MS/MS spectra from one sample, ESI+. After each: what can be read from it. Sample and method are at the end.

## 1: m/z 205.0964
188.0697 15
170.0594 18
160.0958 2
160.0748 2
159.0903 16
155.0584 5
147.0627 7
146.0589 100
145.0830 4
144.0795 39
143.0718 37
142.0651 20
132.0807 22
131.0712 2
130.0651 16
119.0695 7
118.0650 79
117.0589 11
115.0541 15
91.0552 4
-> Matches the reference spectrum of Tryptophan. Formula C11H12N2O2, ion [M+H]+, structure NC(Cc1c[nH]c2ccccc12)C(=O)O. Compound class: Indoles and derivatives. It comes off at 1.0 min.
Assigned peaks: m/z 188.0697 C11H10NO2+ (loss of NH3); m/z 170.0594 C11H8NO+ (loss of H2O + NH3); m/z 146.0589 C9H8NO+ (loss of C2H5NO); m/z 143.0718 C10H9N+•; m/z 142.0651 C10H8N+ (loss of CH5NO2); m/z 132.0807 C9H10N+ (piece *Cc1c[nH]c2ccccc12); m/z 130.0651 C9H8N+ indolylmethyl (quinolinium); m/z 118.0650 C8H8N+ (piece *c1c[nH]c2ccccc12); m/z 115.0541 C9H7+ (loss of C2H6N2O2)

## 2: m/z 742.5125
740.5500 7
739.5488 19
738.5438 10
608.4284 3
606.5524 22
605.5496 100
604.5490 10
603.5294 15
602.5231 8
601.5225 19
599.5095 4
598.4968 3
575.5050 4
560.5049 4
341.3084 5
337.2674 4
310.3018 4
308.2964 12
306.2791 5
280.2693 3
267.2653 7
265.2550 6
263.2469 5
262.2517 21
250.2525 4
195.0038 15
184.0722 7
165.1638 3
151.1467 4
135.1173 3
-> Not annotated. It comes off at 10.0 min.

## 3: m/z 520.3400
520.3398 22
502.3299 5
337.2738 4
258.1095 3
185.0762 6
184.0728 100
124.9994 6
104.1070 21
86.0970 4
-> LPC 18:2, C26H50NO7P, [M+H]+; lysophosphatidylcholine by its class-specific fragments. Double-bond position and branching are not determined. It comes off at 6.8 min.
Assigned peaks: m/z 520.3398 C26H51NO7P+ precursor; m/z 502.3299 C26H49NO6P+ (loss of H2O); m/z 184.0728 C5H15NO4P+; m/z 124.9994 C2H6O4P+; m/z 104.1070 C5H14NO+

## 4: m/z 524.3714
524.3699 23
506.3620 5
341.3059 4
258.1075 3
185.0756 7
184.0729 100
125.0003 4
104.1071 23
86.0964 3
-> Lipid: LPC 18:0 (C26H54NO7P, [M+H]+). It comes off at 7.7 min.
Assigned peaks: m/z 524.3699 C26H55NO7P+ precursor; m/z 506.3620 C26H53NO6P+ (loss of H2O); m/z 341.3059 C21H41O3+; m/z 184.0729 C5H15NO4P+; m/z 125.0003 C2H6O4P+; m/z 104.1071 C5H14NO+

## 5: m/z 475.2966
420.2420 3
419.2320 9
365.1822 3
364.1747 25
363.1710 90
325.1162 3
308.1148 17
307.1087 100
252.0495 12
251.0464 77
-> C28H44O4P+; most likely C28H43O4P as [M+H]+. No structure assigned. Likely class: Organic phosphoric acids and derivatives. (p = 0.90). It comes off at 8.3 min.
Assigned peaks: m/z 419.2320 C24H36O4P+ (loss of C4H8); m/z 363.1710 C20H28O4P+; m/z 307.1087 C16H20O4P+; m/z 251.0464 C12H12O4P+
Ranked candidates for C28H43O4P [M+H]+: bis(2,4-ditert-butylphenyl) hydrogen phosphate, CC(C)(C)c1ccc(OP(=O)(O)Oc2ccc(C(C)(C)C)cc2C(C)(C)C)c(C(C)(C)C)c1, p=0.30; bis(2,6-ditert-butylphenyl) hydrogen phosphate, CC(C)(C)c1cccc(C(C)(C)C)c1OP(=O)(O)Oc1c(C(C)(C)C)cccc1C(C)(C)C, p=0.07; CC(C)(C)CC(C)(C)c1ccc(OP(=O)(O)Oc2ccc(C(C)(C)CC(C)(C)C)cc2)cc1, p=0.04; bis(3,5-ditert-butylphenyl) hydrogen phosphate, CC(C)(C)c1cc(OP(=O)(O)Oc2cc(C(C)(C)C)cc(C(C)(C)C)c2)cc(C(C)(C)C)c1, p=0.03; something else, p=0.56

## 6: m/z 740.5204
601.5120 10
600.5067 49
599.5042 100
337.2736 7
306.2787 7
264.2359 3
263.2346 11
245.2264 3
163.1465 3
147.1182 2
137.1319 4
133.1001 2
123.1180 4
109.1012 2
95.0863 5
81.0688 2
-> phosphatidylethanolamine; PE 36:4; C41H74NO8P; [M+H]+. It comes off at 11.3 min.
Assigned peaks: m/z 599.5042 C39H67O4+; m/z 337.2736 C21H37O3+; m/z 306.2787 C20H36NO+; m/z 95.0863 C7H11+

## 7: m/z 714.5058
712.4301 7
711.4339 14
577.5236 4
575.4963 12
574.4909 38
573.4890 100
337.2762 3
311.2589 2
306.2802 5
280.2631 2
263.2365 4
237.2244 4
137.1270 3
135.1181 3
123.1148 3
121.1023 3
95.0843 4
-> PE 34:3, C39H72NO8P, [M+H]+; phosphatidylethanolamine by its class-specific fragments. It comes off at 10.6 min.
Assigned peaks: m/z 573.4890 C37H65O4+; m/z 306.2802 C20H36NO+; m/z 263.2365 C18H31O+

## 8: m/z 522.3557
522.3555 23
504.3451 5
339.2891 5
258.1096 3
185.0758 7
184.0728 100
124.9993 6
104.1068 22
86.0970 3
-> lysophosphatidylcholine; LPC 18:1; C26H52NO7P; [M+H]+. It comes off at 7.2 min.
Assigned peaks: m/z 522.3555 C26H53NO7P+ precursor; m/z 504.3451 C26H51NO6P+ (loss of H2O); m/z 339.2891 C21H39O3+; m/z 184.0728 C5H15NO4P+; m/z 124.9993 C2H6O4P+; m/z 104.1068 C5H14NO+

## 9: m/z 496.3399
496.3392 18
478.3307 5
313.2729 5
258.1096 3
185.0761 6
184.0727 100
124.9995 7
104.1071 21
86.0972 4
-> [M+H]+ of LPC 16:0, C24H50NO7P (rule-based lipid annotation). It comes off at 7.0 min.
Assigned peaks: m/z 496.3392 C24H51NO7P+ precursor; m/z 478.3307 C24H49NO6P+ (loss of H2O); m/z 313.2729 C19H37O3+; m/z 184.0727 C5H15NO4P+; m/z 124.9995 C2H6O4P+; m/z 104.1071 C5H14NO+; m/z 86.0972 C5H12N+

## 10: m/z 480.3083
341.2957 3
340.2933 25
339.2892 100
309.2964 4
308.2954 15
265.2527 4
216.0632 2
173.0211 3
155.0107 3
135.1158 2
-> Fragments are those of a lysophosphatidylethanolamine. Mass fits LPE 18:1, C23H46NO7P, as [M+H]+. It comes off at 7.1 min.
Assigned peaks: m/z 339.2892 C21H39O3+; m/z 308.2954 C20H38NO+

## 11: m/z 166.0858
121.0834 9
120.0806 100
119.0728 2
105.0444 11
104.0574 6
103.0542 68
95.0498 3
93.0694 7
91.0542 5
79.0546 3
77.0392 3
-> [M+H]+ of Phenylalanine (C9H11NO2); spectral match. NC(Cc1ccccc1)C(=O)O. (Organic acids and derivatives > Carboxylic acids and derivatives). It comes off at 0.5 min.
Assigned peaks: m/z 120.0806 C8H10N+ phenylalanine immonium; m/z 103.0542 C8H7+ (loss of CH5NO2); m/z 95.0498 C6H7O+ (loss of C3H5NO); m/z 93.0694 C7H9+ (piece *Cc1ccccc1); m/z 91.0542 C7H7+ benzyl/tropylium; m/z 79.0546 C6H7+ (piece *c1ccccc1)

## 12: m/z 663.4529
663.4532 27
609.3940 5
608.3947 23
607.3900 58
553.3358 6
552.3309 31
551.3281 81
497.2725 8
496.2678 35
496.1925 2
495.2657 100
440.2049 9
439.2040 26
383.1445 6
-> Level 2: Tris(2,4-di-tert-butylphenyl)phosphate | C42H63O4P | [M+H]+ | CC(C)(C)c1ccc(OP(=O)(Oc2ccc(C(C)(C)C)cc2C(C)(C)C)Oc2ccc(C(C)(C)C)cc2C(C)(C)C)c(C(C)(C)C)c1. Belongs to Organic phosphoric acids and derivatives. It comes off at 11.8 min.
Assigned peaks: m/z 663.4532 C42H64O4P+ precursor; m/z 607.3900 C38H56O4P+ (loss of C4H8); m/z 551.3281 C34H48O4P+; m/z 495.2657 C30H40O4P+; m/z 439.2040 C26H32O4P+

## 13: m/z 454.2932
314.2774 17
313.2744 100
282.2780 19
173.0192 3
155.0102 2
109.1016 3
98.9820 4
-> lysophosphatidylethanolamine; LPE 16:0; C21H44NO7P; [M+H]+. It comes off at 7.0 min.
Assigned peaks: m/z 313.2744 C19H37O3+; m/z 282.2780 C18H36NO+

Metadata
Source given for the study: food metagenome
MS platform: maXis
Preparation in this study: Global FoodOmics ethanol extraction; C18 reversed-phase UHPLC; Bruker maXis Impact QTOF, positive polarity data-dependent LC-MS/MS.
Setting: food
Method: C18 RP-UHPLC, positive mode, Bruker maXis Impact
Food type: Almonds_unroasted
Extract: ethanol
Material: Simple Truth Raw Almonds
Project: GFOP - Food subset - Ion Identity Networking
